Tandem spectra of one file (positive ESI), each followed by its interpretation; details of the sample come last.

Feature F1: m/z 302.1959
55.0547	5 C4H7+
78.1062	2
83.0495	4 C5H7O+
84.0810	11 C5H10N+
86.0969	4 C5H12N+
100.0759	10 C5H10NO+
101.0599	19 C5H9O2+
112.0759	52 C6H10NO+
140.0705	49 C7H10NO2+
166.1229	5 C10H16NO+
180.1025	3
184.1337	11 C10H18NO2+
238.1823	4
248.1640	4 C15H22NO2+ loss of 3 H2O
266.1757	31 C15H24NO3+ loss of 2 H2O
302.1964	100 C15H28NO5+ precursor
Annotation: Likely formula C15H27NO5 ([M+H]+, ion C15H28NO5+). Likely class: Fatty Acyls. Estimated probability 0.93. Retention 2.6 min.

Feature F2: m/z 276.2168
55.0548	5 C4H7+
71.0858	3 C5H11+
81.0702	16 C6H9+
84.0804	4 C5H10N+
86.0966	3 C5H12N+
95.0855	4 C7H11+
100.0758	6 C5H10NO+
101.0598	14 C5H9O2+
118.0862	5 C5H12NO2+
123.1171	4 C9H15+
126.0161	2
128.9274	3
138.0917	3 C8H12NO+
141.1277	10 C9H17O+
158.1537	6 C9H20NO+
174.1124	14 C8H16NO3+
176.0698	3
206.2193	3
213.0436	6
215.9003	3
240.1955	5 C14H26NO2+ loss of 2 H2O
253.0361	6
258.2066	57 C14H28NO3+ loss of H2O
276.2170	100 C14H30NO4+ precursor
Annotation: Likely formula C14H29NO4 ([M+H]+, ion C14H30NO4+). Estimated probability 0.83. Retention 2.7 min.

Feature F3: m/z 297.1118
55.0548	3
83.0494	4 C5H7O+
84.0808	3
84.9597	3
101.0598	4 C5H9O2+
107.0851	2
121.0648	3
123.0442	74 C7H7O2+
125.0963	34
135.0806	2
145.0646	12 C10H9O+
149.0599	30 C9H9O2+
150.0633	2
158.9276	2
161.0600	21 C10H9O2+
163.0756	3 C10H11O2+
169.0646	3
187.0754	44 C12H11O2+
188.0787	3
191.1172	3
198.0942	12
209.0798	4
209.0972	3
227.1066	8 C15H15O2+ loss of C3H2O2
232.9280	15
237.0903	9 C16H13O2+ loss of C2H4O2
250.9386	5
251.0692	4
251.1063	10 C17H15O2+ loss of CH2O2
255.1006	10 C16H15O3+ loss of C2H2O
261.1481	5
279.0725	4
279.1015	78 C18H15O3+ loss of H2O
279.1573	3
280.1065	3
297.1111	100 C18H17O4+ precursor
Annotation: Ion formula C18H17O4+; adduct and structure open. Estimated probability 1.00. Retention 2.7 min.

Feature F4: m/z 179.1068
91.0543	18 C7H7+ loss of C4H8O2
105.0699	6 C8H9+ loss of C3H6O2
117.0700	6 C9H9+ loss of C2H6O2
119.0856	100 C9H11+ loss of C2H4O2
120.0889	3
133.1012	28 C10H13+ loss of CH2O2
137.0962	13 C9H13O+ loss of C2H2O
161.0963	14 C11H13O+ loss of H2O
179.1068	20 C11H15O2+ precursor
Annotation: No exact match. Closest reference: 3-hydroxy-4,6-nonadienoic acid, CCC=CC=CC(O)CC(=O)O ([M+H-H2O]+ 153.0910), shifted by +26.0157 (+C2H2). That gives C11H15O2+. Reads as C2H2 more (two carbons and a double bond). The formula is firmer than the structure. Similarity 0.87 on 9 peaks. Retention 2.7 min.

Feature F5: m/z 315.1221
50.9703	3
70.0656	4
84.0810	6
86.0966	16
101.0598	5 C5H9O2+
102.9085	4
109.1014	4 C8H13+
123.0441	58 C7H7O2+
145.0649	35 C10H9O+
148.0761	10
149.0601	93 C9H9O2+
161.0600	20 C10H9O2+
179.0703	9 C10H11O3+
187.0753	42 C12H11O2+
205.0860	64 C12H13O3+
206.0900	5
209.0968	7 C15H13O+
237.0919	5 C16H13O2+ loss of C2H6O3
251.1073	8 C17H15O2+ loss of CH2O2 + H2O
261.0930	6
279.1019	85 C18H15O3+ loss of 2 H2O
280.1043	6
297.1117	100 C18H17O4+ loss of H2O
298.1163	5
Annotation: Formula only (level 4): C18H18O5, [M+H]+. Retention 2.7 min.

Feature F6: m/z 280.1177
55.0547	4 C4H7+
70.0658	1 C4H8N+
83.0496	1 C5H7O+
84.0808	1 C5H10N+
86.0967	17 C5H12N+
101.0599	5 C5H9O2+
109.1013	1 C8H13+
120.0810	12 C8H10N+
121.0837	1
134.0602	4 C8H8NO+
152.0708	2 C8H10NO2+
162.0555	6 C9H8NO2+
175.1227	4
176.1069	2 C11H14NO+
177.1391	10
180.0652	6 C9H10NO3+
203.1176	3
206.1178	1 C12H16NO2+ loss of C2H2O3
216.1029	2 C13H14NO2+ loss of CH2O2 + H2O
221.1291	11
222.0789	4
222.1129	4 C12H16NO3+ loss of C2H2O2
222.1334	1
234.1128	14 C13H16NO3+ loss of CH2O2
236.1758	5
239.0594	1
244.0966	2 C14H14NO3+ loss of 2 H2O
252.1229	16 C13H18NO4+ loss of CO
262.1069	11 C14H16NO4+ loss of H2O
262.1534	1
263.0821	2
271.0798	1
271.8535	1
280.1179	100 C14H18NO5+ precursor
Annotation: Ion formula C14H18NO5+; adduct and structure open. Estimated probability 0.98. Retention 2.7 min.

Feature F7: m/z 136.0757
53.0392	4 C4H5+ loss of C4H5NO
67.0545	3 C5H7+ loss of C3H3NO
70.9421	3
76.9335	2
79.0543	8 C6H7+ loss of C2H3NO
81.0701	8 C6H9+ loss of C2HNO
91.0542	19 C7H7+ loss of CH3NO
93.0700	15 C7H9+ loss of HNCO
107.0854	10
108.0808	3 C7H10N+ loss of CO
109.1016	2
111.9686	3
126.0550	2
136.0758	100 C8H10NO+ precursor
Annotation: Ion formula C8H10NO+; adduct and structure open. Estimated probability 1.00. Retention 2.8 min.

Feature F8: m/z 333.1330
81.1155	2
84.0809	6
86.0969	3
95.9984	2
114.0059	3
123.0441	55 C7H7O2+
126.9744	2
145.0650	26 C10H9O+
149.0599	100 C9H9O2+
150.0630	5
161.0600	15 C10H9O2+
179.0706	6 C10H11O3+
187.0756	39 C12H11O2+
205.0862	22 C12H13O3+
209.0967	4 C15H13O+
233.0960	2
233.1291	15
237.0916	3
251.1061	5 C17H15O2+ loss of CH6O4
255.1017	5 C16H15O3+ loss of C2H6O3
261.0897	3
279.1017	50 C18H15O3+ loss of 3 H2O
297.1119	79 C18H17O4+ loss of 2 H2O
298.1166	5
Annotation: Ion formula C18H21O6+; adduct and structure open. Estimated probability 1.00. Retention 2.7 min.

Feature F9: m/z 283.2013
70.0654	10 C4H8N+
82.0653	66 C5H8N+
84.0810	100 C5H10N+
89.0422	13
101.0598	11 C5H9O2+
124.0768	8
130.0863	20 C6H12NO2+
136.0757	20 C8H10NO+
183.0952	17
201.0653	9
237.1962	42 C14H25N2O+ loss of CH2O2
265.0964	20
283.2018	49 C15H27N2O3+ precursor
Annotation: Ion formula C15H27N2O3+; adduct and structure open. Likely class: Carboxylic acids and derivatives. Estimated probability 0.99. Retention 2.6 min.

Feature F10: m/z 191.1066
67.0546	12 C5H7+
79.0545	12 C6H7+
81.0702	3
91.0542	6 C7H7+
93.0698	14 C7H9+ loss of C5H6O2
97.0645	2
105.0701	3
107.0858	12 C8H11+ loss of C4H4O2
117.0700	7 C9H9+ loss of C3H6O2
119.0854	16 C9H11+ loss of C3H4O2
121.1015	6 C9H13+ loss of C3H2O2
129.0699	2
131.0855	37 C10H11+ loss of C2H4O2
135.1170	28 C10H15+ loss of C2O2
139.9825	2
145.1012	34 C11H13+ loss of CH2O2
146.0603	5
147.0806	6 C10H11O+ loss of C2H4O
149.0963	25 C10H13O+ loss of C2H2O
163.0758	2
163.1119	100 C11H15O+ loss of CO
164.1156	3
167.9772	5
173.0968	9 C12H13O+ loss of H2O
191.1066	52 C12H15O2+ precursor
Annotation: Ion formula C12H15O2+; adduct and structure open. Estimated probability 1.00. Retention 2.7 min.

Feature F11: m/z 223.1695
67.0547	11 C5H7+
69.0704	2
79.0546	2
81.0701	45 C6H9+
83.0858	2
91.0541	3
93.0698	12 C7H9+
95.0856	100 C7H11+
96.0892	2
97.1016	3
105.0699	2
107.0856	36 C8H11+
109.1012	38 C8H13+
121.0649	3
121.1013	16 C9H13+
122.9273	2
123.1169	26 C9H15+
141.9587	2
145.1013	2
159.1176	3
161.1326	4
163.1482	30 C12H19+ loss of C2H4O2
177.0436	3
177.1641	8 C13H21+ loss of CH2O2
187.1479	3
205.1590	11 C14H21O+ loss of H2O
223.1696	27 C14H23O2+ precursor
Annotation: Ion formula C14H23O2+; adduct and structure open. Estimated probability 1.00. Retention 2.6 min.

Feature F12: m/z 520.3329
87.0443	10 C4H7O2+
89.0598	100 C4H9O2+ (piece *CCOCCO)
133.0860	57 C6H13O3+ (piece *CCOCCOCCO)
177.1122	16 C8H17O4+ (piece *CCOCCOCCOCCO)
503.3059	3 C22H47O12+ loss of NH3
Annotation: C22H46O12, seen as [M+NH4]+. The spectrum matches undecaethylene glycol, C(COCCOCCOCCOCCOCCO)OCCOCCOCCOCCOCCO (MSI level 2). Retention 2.9 min.

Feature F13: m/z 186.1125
55.0548	4 C4H7+
83.0857	11 C6H11+
84.9599	5
126.0915	100 C7H12NO+ loss of C2H4O2
127.0951	3
146.0598	6
186.1126	32 C9H16NO3+ precursor
Annotation: Ion formula C9H16NO3+; adduct and structure open. Estimated probability 0.99. Retention 2.7 min.

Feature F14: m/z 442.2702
72.0812	46 C4H10N+
84.0810	3
107.0493	13 C7H7O+
112.1120	3
149.0594	2
205.1341	20 C12H17N2O+
206.1178	100 C12H16NO2+
207.1210	3
220.1334	6 C13H18NO2+
276.2076	7 C16H26N3O+
277.1908	6 C16H25N2O2+
294.2174	7 C16H28N3O2+
425.2428	7 C25H33N2O4+ loss of NH3
442.2706	60 C25H36N3O4+ precursor
Annotation: Likely formula C25H35N3O4 ([M+H]+, ion C25H36N3O4+). Likely class: Phenols. Estimated probability 0.96. Retention 2.8 min.
Candidates for C25H35N3O4 [M+H]+, with the chance of each: 17% NCCCCN(CCCNC(=O)CCc1ccc(O)cc1)C(=O)CCc1ccc(O)cc1 (in silico); 3% O=C(CCc1ccc(O)cc1)NCCCCNCCCNC(=O)CCc1ccc(O)cc1 (in silico); 80% none of these

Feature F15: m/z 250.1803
55.0548	11 C4H7+
59.0497	2
67.0547	2
83.0493	9 C5H7O+
95.9314	2
101.0599	19 C5H9O2+
117.9548	2
130.0653	2
135.8577	2
150.1278	64 C10H16N+
157.0857	2
165.1025	7
166.1049	3
176.0184	2
205.1697	3
207.1134	31
208.1164	14
232.0607	3
242.7647	2
250.1803	100 C15H24NO2+ precursor
Annotation: Ion formula C15H24NO2+; adduct and structure open. Estimated probability 0.98. Retention 2.9 min.

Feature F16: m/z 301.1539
70.0657	6 C4H8N+
84.0814	9 C5H10N+
91.0546	6 C7H7+
108.0811	24 C7H10N+
112.0760	24 C6H10NO+
120.0814	9 C8H10N+
131.0496	9 C9H7O+
212.1075	65 C14H14NO+ loss of C3H7NO2
255.1503	31 C16H19N2O+ loss of CH2O2
258.1122	100 C15H16NO3+ loss of C2H5N
301.1541	89 C17H21N2O3+ precursor
Annotation: Ion formula C17H21N2O3+; adduct and structure open. Likely class: Carboxylic acids and derivatives. Estimated probability 0.98. Retention 2.8 min.

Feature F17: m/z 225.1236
55.0548	4
82.0653	8 C5H8N+
83.0493	4
101.0597	7 C5H9O2+
120.0809	6 C8H10N+
136.1121	4
164.1072	100 C10H14NO+ loss of CH3NO2
165.1107	5
182.1177	56 C10H16NO2+ loss of HNCO
183.1213	3
190.0865	23 C11H12NO2+ loss of H2O + NH3
194.1173	5
208.0971	12 C11H14NO3+ loss of NH3
225.1254	8 C11H17N2O3+ precursor
Annotation: Likely formula C11H16N2O3 ([M+H]+, ion C11H17N2O3+). Estimated probability 0.86. Retention 2.7 min.

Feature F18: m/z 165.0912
67.0548	2
91.0543	27 C7H7+ loss of C3H6O2
93.0704	3
119.0856	100 C9H11+ loss of CH2O2
120.0811	3
120.0894	4
137.0961	28 C9H13O+ loss of CO
142.9671	10
147.0802	6 C10H11O+ loss of H2O
165.0909	8 C10H13O2+ precursor
Annotation: Ion formula C10H13O2+; adduct and structure open. Estimated probability 1.00. Retention 2.8 min.

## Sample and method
Organism or sample type: Rattus norvegicus
MS platform: Q Exactive
Study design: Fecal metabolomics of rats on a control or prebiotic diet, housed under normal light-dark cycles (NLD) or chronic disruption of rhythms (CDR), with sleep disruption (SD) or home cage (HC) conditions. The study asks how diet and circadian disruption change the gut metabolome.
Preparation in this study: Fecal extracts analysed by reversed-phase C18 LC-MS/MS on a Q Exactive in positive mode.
This injection: treatment: control diet; material: feces
Study: ONR Primary - Rat - fecal
Tags: ONR, Stool, metabolomics, sleep, GNPS
